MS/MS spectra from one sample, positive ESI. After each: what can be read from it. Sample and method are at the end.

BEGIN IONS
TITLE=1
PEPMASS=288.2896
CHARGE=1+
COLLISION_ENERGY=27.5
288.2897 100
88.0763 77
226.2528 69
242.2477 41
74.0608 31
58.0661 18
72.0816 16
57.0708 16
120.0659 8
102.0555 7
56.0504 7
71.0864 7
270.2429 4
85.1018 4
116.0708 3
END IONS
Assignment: Ion C17H38NO2+, likely [M+H]+ of C17H37NO2; structure open.
Possible structures for C17H37NO2 [M+H]+ (probability): 2-(tetradecylamino)propane-1,1-diol, CCCCCCCCCCCCCCNC(C)C(O)O, p=0.20; something else, p=0.80
Assigned peaks: 288.2897 C17H38NO2+ (precursor); 242.2477 C15H32NO+ loss of C2H6O; 226.2528 C15H32N+ loss of C2H6O2; 88.0763 C4H10NO+; 85.1018 C6H13+; 74.0608 C3H8NO+; 72.0816 C4H10N+; 71.0864 C5H11+; 58.0661 C3H8N+; 57.0708 C4H9+; 56.0504 C3H6N+

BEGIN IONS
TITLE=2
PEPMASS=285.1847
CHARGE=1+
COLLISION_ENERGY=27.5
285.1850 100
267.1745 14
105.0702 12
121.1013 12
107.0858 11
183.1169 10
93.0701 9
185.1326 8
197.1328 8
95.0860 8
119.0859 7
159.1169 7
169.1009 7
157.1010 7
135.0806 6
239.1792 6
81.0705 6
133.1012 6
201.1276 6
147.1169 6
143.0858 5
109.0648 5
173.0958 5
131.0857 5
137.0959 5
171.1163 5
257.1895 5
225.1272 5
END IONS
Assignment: The ion is C19H25O2+.
Assigned peaks: 285.1850 C19H25O2+ (precursor); 267.1745 C19H23O+ loss of H2O; 257.1895 C18H25O+ loss of CO; 239.1792 C18H23+ loss of CH2O2; 225.1272 C16H17O+ loss of C3H8O; 201.1276 C14H17O+ loss of C5H8O; 197.1328 C15H17+ loss of C4H8O2; 185.1326 C14H17+; 183.1169 C14H15+; 173.0958 C12H13O+; 171.1163 C13H15+; 169.1009 C13H13+; 159.1169 C12H15+; 157.1010 C12H13+; 147.1169 C11H15+; 143.0858 C11H11+; 137.0959 C9H13O+; 135.0806 C9H11O+; 133.1012 C10H13+; 131.0857 C10H11+; 121.1013 C9H13+; 119.0859 C9H11+; 109.0648 C7H9O+; 107.0858 C8H11+; 105.0702 C8H9+; 95.0860 C7H11+; 93.0701 C7H9+; 81.0705 C6H9+

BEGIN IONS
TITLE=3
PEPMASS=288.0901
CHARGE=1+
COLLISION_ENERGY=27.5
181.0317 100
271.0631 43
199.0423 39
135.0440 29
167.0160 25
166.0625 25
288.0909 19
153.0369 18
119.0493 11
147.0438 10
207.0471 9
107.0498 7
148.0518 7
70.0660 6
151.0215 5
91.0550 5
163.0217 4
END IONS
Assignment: The ion is C12H18NO5S+. Likely class: Carboxylic acids and derivatives.
Assigned peaks: 288.0909 C12H18NO5S+ (precursor); 271.0631 C12H15O5S+ loss of NH3; 207.0471 C11H11O2S+ loss of CH7NO3; 199.0423 C9H11O3S+ loss of C3H7NO2; 181.0317 C9H9O2S+; 167.0160 C8H7O2S+; 166.0625 C9H10O3+•; 163.0217 C9H7OS+; 153.0369 C8H9OS+; 151.0215 C8H7OS+; 147.0438 C9H7O2+; 135.0440 C8H7O2+; 119.0493 C8H7O+; 107.0498 C7H7O+; 91.0550 C7H7+; 70.0660 C4H8N+

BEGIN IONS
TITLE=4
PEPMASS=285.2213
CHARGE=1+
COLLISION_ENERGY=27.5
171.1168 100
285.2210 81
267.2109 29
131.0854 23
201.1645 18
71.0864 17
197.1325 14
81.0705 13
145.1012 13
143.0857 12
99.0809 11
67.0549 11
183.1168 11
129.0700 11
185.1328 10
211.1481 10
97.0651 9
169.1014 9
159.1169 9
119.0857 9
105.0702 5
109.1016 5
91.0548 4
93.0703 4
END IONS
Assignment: The ion is C20H29O+.
Assigned peaks: 285.2210 C20H29O+ (precursor); 267.2109 C20H27+ loss of H2O; 211.1481 C16H19+ loss of C4H10O; 201.1645 C15H21+ loss of C5H8O; 197.1325 C15H17+ loss of C5H12O; 185.1328 C14H17+; 183.1168 C14H15+; 171.1168 C13H15+; 169.1014 C13H13+; 159.1169 C12H15+; 145.1012 C11H13+; 143.0857 C11H11+; 131.0854 C10H11+; 129.0700 C10H9+; 119.0857 C9H11+; 109.1016 C8H13+; 105.0702 C8H9+; 99.0809 C6H11O+; 97.0651 C6H9O+; 93.0703 C7H9+; 91.0548 C7H7+; 81.0705 C6H9+; 71.0864 C5H11+; 67.0549 C5H7+

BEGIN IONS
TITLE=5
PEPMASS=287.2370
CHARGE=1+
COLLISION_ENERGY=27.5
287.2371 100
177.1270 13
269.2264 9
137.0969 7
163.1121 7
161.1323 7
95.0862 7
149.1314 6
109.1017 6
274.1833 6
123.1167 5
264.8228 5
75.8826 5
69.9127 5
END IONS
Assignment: The ion is C20H31O+. Likely class: Prenol lipids.
Possible structures for C20H30O [M+H]+ (probability): Dolabellatrienone, CC1=CCC2(C)CC(=O)C(=C(C)C)C2CCC(C)=CCC1, p=0.17; gibberosin L, C=C1CCC=C(C)CCC2C1CC2(C)C(=O)CC=C(C)C, p=0.10; 8-oxocasbene, CC1=CC2C(CCC(C)=CCC(=O)C(C)=CCC1)C2(C)C, p=0.08; something else, p=0.65
Assigned peaks: 287.2371 C20H31O+ (precursor); 269.2264 C20H29+ loss of H2O; 177.1270 C12H17O+; 163.1121 C11H15O+; 161.1323 C12H17+; 137.0969 C9H13O+; 123.1167 C9H15+; 109.1017 C8H13+; 95.0862 C7H11+

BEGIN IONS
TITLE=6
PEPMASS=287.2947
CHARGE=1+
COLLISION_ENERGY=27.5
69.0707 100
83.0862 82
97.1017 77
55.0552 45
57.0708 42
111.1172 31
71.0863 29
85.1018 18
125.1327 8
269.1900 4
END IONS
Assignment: Ion C18H39O2+, likely [M+H]+ of C18H38O2; structure open. Likely class: Fatty Acyls.
Assigned peaks: 125.1327 C9H17+; 111.1172 C8H15+; 97.1017 C7H13+; 85.1018 C6H13+; 83.0862 C6H11+; 71.0863 C5H11+; 69.0707 C5H9+; 57.0708 C4H9+; 55.0552 C4H7+

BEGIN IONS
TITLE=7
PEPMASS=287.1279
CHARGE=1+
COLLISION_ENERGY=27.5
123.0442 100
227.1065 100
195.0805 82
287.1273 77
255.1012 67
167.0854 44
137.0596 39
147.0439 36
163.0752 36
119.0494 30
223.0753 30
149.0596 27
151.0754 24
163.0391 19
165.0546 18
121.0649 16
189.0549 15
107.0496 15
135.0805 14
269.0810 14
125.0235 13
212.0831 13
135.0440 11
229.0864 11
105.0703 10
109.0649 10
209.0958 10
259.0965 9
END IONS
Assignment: The ion is C17H19O4+.
Assigned peaks: 287.1273 C17H19O4+ (precursor); 259.0965 C15H15O4+ loss of C2H4; 255.1012 C16H15O3+ loss of CH4O; 229.0864 C14H13O3+ loss of C3H6O; 227.1065 C15H15O2+ loss of C2H4O2; 223.0753 C15H11O2+ loss of C2H8O2; 212.0831 C14H12O2+•; 209.0958 C15H13O+ loss of C2H6O3; 195.0805 C14H11O+ loss of C3H8O3; 189.0549 C11H9O3+ loss of C6H10O; 167.0854 C13H11+; 165.0546 C9H9O3+; 163.0752 C10H11O2+; 163.0391 C9H7O3+; 151.0754 C9H11O2+; 149.0596 C9H9O2+; 147.0439 C9H7O2+; 137.0596 C8H9O2+; 135.0805 C9H11O+; 135.0440 C8H7O2+; 125.0235 C6H5O3+; 123.0442 C7H7O2+; 121.0649 C8H9O+; 119.0494 C8H7O+; 109.0649 C7H9O+; 107.0496 C7H7O+; 105.0703 C8H9+

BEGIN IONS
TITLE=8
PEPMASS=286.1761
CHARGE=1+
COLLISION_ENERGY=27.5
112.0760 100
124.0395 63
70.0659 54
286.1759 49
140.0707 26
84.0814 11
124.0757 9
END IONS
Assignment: Ion C13H24N3O4+, likely [M+H]+ of C13H23N3O4; structure open.
Assigned peaks: 286.1759 C13H24N3O4+ (precursor); 140.0707 C7H10NO2+; 124.0757 C7H10NO+; 124.0395 C6H6NO2+; 112.0760 C6H10NO+; 84.0814 C5H10N+; 70.0659 C4H8N+

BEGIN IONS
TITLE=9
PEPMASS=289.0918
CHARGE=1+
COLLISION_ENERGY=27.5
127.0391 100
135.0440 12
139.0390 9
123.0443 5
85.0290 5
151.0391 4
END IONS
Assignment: The ion is C12H17O8+. Likely class: Organooxygen compounds.
Assigned peaks: 151.0391 C8H7O3+; 139.0390 C7H7O3+; 135.0440 C8H7O2+; 127.0391 C6H7O3+; 123.0443 C7H7O2+; 85.0290 C4H5O2+

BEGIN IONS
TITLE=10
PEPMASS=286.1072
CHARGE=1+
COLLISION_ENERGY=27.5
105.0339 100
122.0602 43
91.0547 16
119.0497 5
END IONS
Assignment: Neutral formula C16H15NO4 ([M+H]+); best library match N-Benzoyl-(2R,3S)-3-phenylisoserine, SMILES O=C(NC(c1ccccc1)C(O)C(=O)O)c1ccccc1. Compound class: Benzene and substituted derivatives.
Assigned peaks: 122.0602 C7H8NO+; 119.0497 C8H7O+; 105.0339 C7H5O+ benzoyl; 91.0547 C7H7+ benzyl/tropylium

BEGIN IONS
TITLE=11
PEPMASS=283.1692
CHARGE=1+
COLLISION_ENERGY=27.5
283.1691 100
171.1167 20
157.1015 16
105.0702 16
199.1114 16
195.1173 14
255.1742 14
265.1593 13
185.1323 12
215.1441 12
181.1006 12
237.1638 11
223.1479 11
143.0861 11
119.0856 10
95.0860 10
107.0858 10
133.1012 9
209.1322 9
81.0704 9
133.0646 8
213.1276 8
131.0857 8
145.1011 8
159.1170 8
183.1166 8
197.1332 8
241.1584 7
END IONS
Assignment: The ion is C19H23O2+.
Assigned peaks: 283.1691 C19H23O2+ (precursor); 265.1593 C19H21O+ loss of H2O; 255.1742 C18H23O+ loss of CO; 241.1584 C17H21O+ loss of C2H2O; 237.1638 C18H21+ loss of CH2O2; 223.1479 C17H19+ loss of C2H4O2; 215.1441 C15H19O+ loss of C4H4O; 213.1276 C15H17O+ loss of C4H6O; 209.1322 C16H17+ loss of C3H6O2; 199.1114 C14H15O+ loss of C5H8O; 197.1332 C15H17+ loss of C4H6O2; 195.1173 C15H15+ loss of C4H8O2; 185.1323 C14H17+ loss of C5H6O2; 183.1166 C14H15+; 181.1006 C14H13+; 171.1167 C13H15+; 159.1170 C12H15+; 157.1015 C12H13+; 145.1011 C11H13+; 143.0861 C11H11+; 133.1012 C10H13+; 133.0646 C9H9O+; 131.0857 C10H11+; 119.0856 C9H11+; 107.0858 C8H11+; 105.0702 C8H9+; 95.0860 C7H11+; 81.0704 C6H9+

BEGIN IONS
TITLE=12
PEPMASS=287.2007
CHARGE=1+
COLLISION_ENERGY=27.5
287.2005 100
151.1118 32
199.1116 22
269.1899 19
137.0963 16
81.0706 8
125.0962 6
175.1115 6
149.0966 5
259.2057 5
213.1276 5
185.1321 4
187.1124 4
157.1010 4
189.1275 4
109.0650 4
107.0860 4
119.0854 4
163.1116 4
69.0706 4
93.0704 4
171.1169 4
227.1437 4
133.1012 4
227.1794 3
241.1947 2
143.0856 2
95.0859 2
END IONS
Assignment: The ion is C19H27O2+.
Assigned peaks: 287.2005 C19H27O2+ (precursor); 269.1899 C19H25O+ loss of H2O; 259.2057 C18H27O+ loss of CO; 241.1947 C18H25+ loss of CH2O2; 227.1794 C17H23+ loss of C2H4O2; 227.1437 C16H19O+ loss of C3H8O; 213.1276 C15H17O+ loss of C4H10O; 199.1116 C14H15O+ loss of C5H12O; 189.1275 C13H17O+ loss of C6H10O; 187.1124 C13H15O+; 185.1321 C14H17+; 175.1115 C12H15O+; 171.1169 C13H15+; 163.1116 C11H15O+; 157.1010 C12H13+; 151.1118 C10H15O+; 149.0966 C10H13O+; 143.0856 C11H11+; 137.0963 C9H13O+; 133.1012 C10H13+; 125.0962 C8H13O+; 119.0854 C9H11+; 109.0650 C7H9O+; 107.0860 C8H11+; 95.0859 C7H11+; 93.0704 C7H9+; 81.0706 C6H9+; 69.0706 C5H9+

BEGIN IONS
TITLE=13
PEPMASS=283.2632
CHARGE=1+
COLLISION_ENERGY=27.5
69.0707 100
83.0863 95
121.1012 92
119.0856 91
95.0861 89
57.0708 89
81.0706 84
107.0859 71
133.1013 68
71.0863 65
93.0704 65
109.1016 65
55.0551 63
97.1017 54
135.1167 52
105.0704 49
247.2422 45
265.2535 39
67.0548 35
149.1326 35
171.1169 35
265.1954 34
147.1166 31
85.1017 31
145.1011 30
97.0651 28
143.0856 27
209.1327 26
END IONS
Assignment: The ion is C18H35O2+.
Assigned peaks: 265.2535 C18H33O+ loss of H2O; 247.2422 C18H31+ loss of 2 H2O; 149.1326 C11H17+; 147.1166 C11H15+; 135.1167 C10H15+; 133.1013 C10H13+; 121.1012 C9H13+; 119.0856 C9H11+; 109.1016 C8H13+; 107.0859 C8H11+; 105.0704 C8H9+; 97.1017 C7H13+; 97.0651 C6H9O+; 95.0861 C7H11+; 93.0704 C7H9+; 85.1017 C6H13+; 83.0863 C6H11+; 81.0706 C6H9+; 71.0863 C5H11+; 69.0707 C5H9+; 67.0548 C5H7+; 57.0708 C4H9+; 55.0551 C4H7+

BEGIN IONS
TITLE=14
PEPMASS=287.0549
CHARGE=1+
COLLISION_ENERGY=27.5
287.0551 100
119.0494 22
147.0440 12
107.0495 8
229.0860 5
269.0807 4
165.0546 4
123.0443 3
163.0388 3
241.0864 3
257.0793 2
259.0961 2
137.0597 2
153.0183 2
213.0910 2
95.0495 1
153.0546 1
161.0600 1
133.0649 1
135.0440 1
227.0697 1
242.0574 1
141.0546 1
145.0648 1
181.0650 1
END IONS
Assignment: The ion is C15H11O6+.
Assigned peaks: 287.0551 C15H11O6+ (precursor); 181.0650 C13H9O+; 163.0388 C9H7O3+; 153.0183 C7H5O4+; 147.0440 C9H7O2+; 135.0440 C8H7O2+; 123.0443 C7H7O2+; 119.0494 C8H7O+; 107.0495 C7H7O+

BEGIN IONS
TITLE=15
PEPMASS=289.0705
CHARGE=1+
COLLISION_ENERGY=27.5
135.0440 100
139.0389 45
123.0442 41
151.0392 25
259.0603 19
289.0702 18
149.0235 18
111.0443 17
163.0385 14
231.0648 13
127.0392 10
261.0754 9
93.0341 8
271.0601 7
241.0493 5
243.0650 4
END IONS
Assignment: Ion C15H13O6+, likely [M+H]+ of C15H12O6; structure open.
Possible structures for C15H12O6 [M+H]+ (probability): 2-(3,4-dihydroxyphenyl)-2H-chromene-3,5,7-triol, OC1=Cc2c(O)cc(O)cc2OC1c1ccc(O)c(O)c1, p=0.12; Oc1ccc2c(c1)OC1c3c(O)cc(O)cc3OC2C1O, p=0.06; 2-(2,6-dihydroxyphenyl)-5,7-dihydroxy-4H-chromen-3-one, O=C1Cc2c(O)cc(O)cc2OC1c1c(O)cccc1O, p=0.05; something else, p=0.77
Assigned peaks: 289.0702 C15H13O6+ (precursor); 271.0601 C15H11O5+ loss of H2O; 261.0754 C14H13O5+ loss of CO; 259.0603 C14H11O5+ loss of CH2O; 243.0650 C14H11O4+ loss of CH2O2; 241.0493 C14H9O4+ loss of CH4O2; 231.0648 C13H11O4+ loss of C2H2O2; 163.0385 C9H7O3+; 151.0392 C8H7O3+; 149.0235 C8H5O3+; 139.0389 C7H7O3+; 135.0440 C8H7O2+; 127.0392 C6H7O3+; 123.0442 C7H7O2+; 111.0443 C6H7O2+; 93.0341 C6H5O+

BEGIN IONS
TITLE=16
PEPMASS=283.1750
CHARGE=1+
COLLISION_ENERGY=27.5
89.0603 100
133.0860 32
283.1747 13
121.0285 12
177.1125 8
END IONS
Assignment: Hexaethylene glycol, C12H26O7, [M+H]+, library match (level 2). SMILES OCCOCCOCCOCCOCCOCCO Stereochemistry is not determined. Belongs to Organooxygen compounds.
Assigned peaks: 283.1747 C12H27O7+ (precursor); 177.1125 C8H17O4+; 133.0860 C6H13O3+; 89.0603 C4H9O2+

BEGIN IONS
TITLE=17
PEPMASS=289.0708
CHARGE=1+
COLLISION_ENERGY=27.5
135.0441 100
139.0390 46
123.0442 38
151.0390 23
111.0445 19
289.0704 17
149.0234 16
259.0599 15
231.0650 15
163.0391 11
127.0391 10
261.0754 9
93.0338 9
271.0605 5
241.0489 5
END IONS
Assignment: Ion C15H13O6+, likely [M+H]+ of C15H12O6; structure open.
Possible structures for C15H12O6 [M+H]+ (probability): 2-(3,4-dihydroxyphenyl)-2H-chromene-3,5,7-triol, OC1=Cc2c(O)cc(O)cc2OC1c1ccc(O)c(O)c1, p=0.12; Oc1ccc2c(c1)OC1c3c(O)cc(O)cc3OC2C1O, p=0.06; 2-(2,6-dihydroxyphenyl)-5,7-dihydroxy-4H-chromen-3-one, O=C1Cc2c(O)cc(O)cc2OC1c1c(O)cccc1O, p=0.05; something else, p=0.77
Assigned peaks: 289.0704 C15H13O6+ (precursor); 271.0605 C15H11O5+ loss of H2O; 261.0754 C14H13O5+ loss of CO; 259.0599 C14H11O5+ loss of CH2O; 241.0489 C14H9O4+ loss of CH4O2; 231.0650 C13H11O4+ loss of C2H2O2; 163.0391 C9H7O3+; 151.0390 C8H7O3+; 149.0234 C8H5O3+; 139.0390 C7H7O3+; 135.0441 C8H7O2+; 127.0391 C6H7O3+; 123.0442 C7H7O2+; 111.0445 C6H7O2+; 93.0338 C6H5O+

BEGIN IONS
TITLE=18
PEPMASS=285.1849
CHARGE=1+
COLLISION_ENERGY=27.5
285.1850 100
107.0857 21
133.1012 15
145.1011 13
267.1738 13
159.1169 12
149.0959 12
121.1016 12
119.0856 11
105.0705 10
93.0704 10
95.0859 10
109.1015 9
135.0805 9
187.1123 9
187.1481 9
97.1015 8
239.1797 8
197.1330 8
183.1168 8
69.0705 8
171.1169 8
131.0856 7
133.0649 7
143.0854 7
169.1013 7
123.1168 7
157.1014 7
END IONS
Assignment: The ion is C19H25O2+.
Assigned peaks: 285.1850 C19H25O2+ (precursor); 267.1738 C19H23O+ loss of H2O; 239.1797 C18H23+ loss of CH2O2; 197.1330 C15H17+ loss of C4H8O2; 187.1481 C14H19+ loss of C5H6O2; 187.1123 C13H15O+ loss of C6H10O; 183.1168 C14H15+; 171.1169 C13H15+; 169.1013 C13H13+; 159.1169 C12H15+; 157.1014 C12H13+; 149.0959 C10H13O+; 145.1011 C11H13+; 143.0854 C11H11+; 135.0805 C9H11O+; 133.1012 C10H13+; 133.0649 C9H9O+; 131.0856 C10H11+; 123.1168 C9H15+; 121.1016 C9H13+; 119.0856 C9H11+; 109.1015 C8H13+; 107.0857 C8H11+; 105.0705 C8H9+; 97.1015 C7H13+; 95.0859 C7H11+; 93.0704 C7H9+; 69.0705 C5H9+

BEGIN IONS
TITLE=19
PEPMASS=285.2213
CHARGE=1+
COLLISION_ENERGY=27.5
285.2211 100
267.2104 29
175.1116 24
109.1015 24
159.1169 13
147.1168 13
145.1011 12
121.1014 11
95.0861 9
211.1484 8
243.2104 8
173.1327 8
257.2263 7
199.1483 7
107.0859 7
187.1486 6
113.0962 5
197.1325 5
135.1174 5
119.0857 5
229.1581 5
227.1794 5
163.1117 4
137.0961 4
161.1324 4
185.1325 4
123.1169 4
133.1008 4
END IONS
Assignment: The ion is C20H29O+.
Assigned peaks: 285.2211 C20H29O+ (precursor); 267.2104 C20H27+ loss of H2O; 257.2263 C19H29+ loss of CO; 243.2104 C18H27+ loss of C2H2O; 229.1581 C16H21O+ loss of C4H8; 227.1794 C17H23+ loss of C3H6O; 211.1484 C16H19+ loss of C4H10O; 199.1483 C15H19+ loss of C5H10O; 197.1325 C15H17+ loss of C5H12O; 187.1486 C14H19+ loss of C6H10O; 185.1325 C14H17+; 175.1116 C12H15O+; 173.1327 C13H17+; 163.1117 C11H15O+; 161.1324 C12H17+; 159.1169 C12H15+; 147.1168 C11H15+; 145.1011 C11H13+; 137.0961 C9H13O+; 135.1174 C10H15+; 133.1008 C10H13+; 123.1169 C9H15+; 121.1014 C9H13+; 119.0857 C9H11+; 113.0962 C7H13O+; 109.1015 C8H13+; 107.0859 C8H11+; 95.0861 C7H11+

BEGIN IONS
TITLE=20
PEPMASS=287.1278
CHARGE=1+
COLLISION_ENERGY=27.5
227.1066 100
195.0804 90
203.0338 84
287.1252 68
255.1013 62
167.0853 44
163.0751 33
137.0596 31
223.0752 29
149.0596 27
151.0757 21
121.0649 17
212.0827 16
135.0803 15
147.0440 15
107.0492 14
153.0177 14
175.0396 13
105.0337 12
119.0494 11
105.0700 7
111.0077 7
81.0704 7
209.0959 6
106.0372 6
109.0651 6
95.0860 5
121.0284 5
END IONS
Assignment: The ion is C17H19O4+.
Assigned peaks: 287.1252 C17H19O4+ (precursor); 255.1013 C16H15O3+ loss of CH4O; 227.1066 C15H15O2+ loss of C2H4O2; 223.0752 C15H11O2+ loss of C2H8O2; 212.0827 C14H12O2+•; 209.0959 C15H13O+ loss of C2H6O3; 203.0338 C11H7O4+ loss of C6H12; 195.0804 C14H11O+ loss of C3H8O3; 175.0396 C10H7O3+; 167.0853 C13H11+; 163.0751 C10H11O2+; 153.0177 C7H5O4+; 151.0757 C9H11O2+; 149.0596 C9H9O2+; 147.0440 C9H7O2+; 137.0596 C8H9O2+; 135.0803 C9H11O+; 121.0649 C8H9O+; 121.0284 C7H5O2+; 119.0494 C8H7O+; 111.0077 C5H3O3+; 109.0651 C7H9O+; 107.0492 C7H7O+; 105.0700 C8H9+; 105.0337 C7H5O+; 95.0860 C7H11+; 81.0704 C6H9+

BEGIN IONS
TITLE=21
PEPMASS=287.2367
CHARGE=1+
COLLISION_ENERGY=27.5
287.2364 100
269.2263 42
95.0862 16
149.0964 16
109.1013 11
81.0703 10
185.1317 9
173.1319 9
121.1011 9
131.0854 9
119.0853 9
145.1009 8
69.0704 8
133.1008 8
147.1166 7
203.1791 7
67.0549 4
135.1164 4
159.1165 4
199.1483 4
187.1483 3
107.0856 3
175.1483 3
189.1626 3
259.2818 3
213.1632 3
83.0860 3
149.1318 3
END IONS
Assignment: The ion is C20H31O+.
Assigned peaks: 287.2364 C20H31O+ (precursor); 269.2263 C20H29+ loss of H2O; 213.1632 C16H21+ loss of C4H10O; 203.1791 C15H23+ loss of C5H8O; 199.1483 C15H19+ loss of C5H12O; 187.1483 C14H19+; 185.1317 C14H17+; 175.1483 C13H19+; 173.1319 C13H17+; 159.1165 C12H15+; 149.1318 C11H17+; 149.0964 C10H13O+; 147.1166 C11H15+; 145.1009 C11H13+; 135.1164 C10H15+; 133.1008 C10H13+; 131.0854 C10H11+; 121.1011 C9H13+; 119.0853 C9H11+; 109.1013 C8H13+; 107.0856 C8H11+; 95.0862 C7H11+; 83.0860 C6H11+; 81.0703 C6H9+; 69.0704 C5H9+; 67.0549 C5H7+

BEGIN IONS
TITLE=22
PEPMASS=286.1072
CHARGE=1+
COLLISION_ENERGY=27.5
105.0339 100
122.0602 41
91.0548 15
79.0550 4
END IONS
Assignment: [M+H]+, C16H15NO4, O=C(NC(c1ccccc1)C(O)C(=O)O)c1ccccc1, N-Benzoyl-(2R,3S)-3-phenylisoserine [level 2]. (Benzene and substituted derivatives).
Assigned peaks: 122.0602 C7H8NO+; 105.0339 C7H5O+ benzoyl; 91.0548 C7H7+ benzyl/tropylium; 79.0550 C6H7+

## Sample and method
Study organism: Taxus wallichiana var. chinensis
Instrument: Q Exactive
Project: Reference metabolome of Taxus wallichiana var. chinensis, several tissues, redundant spectra removed
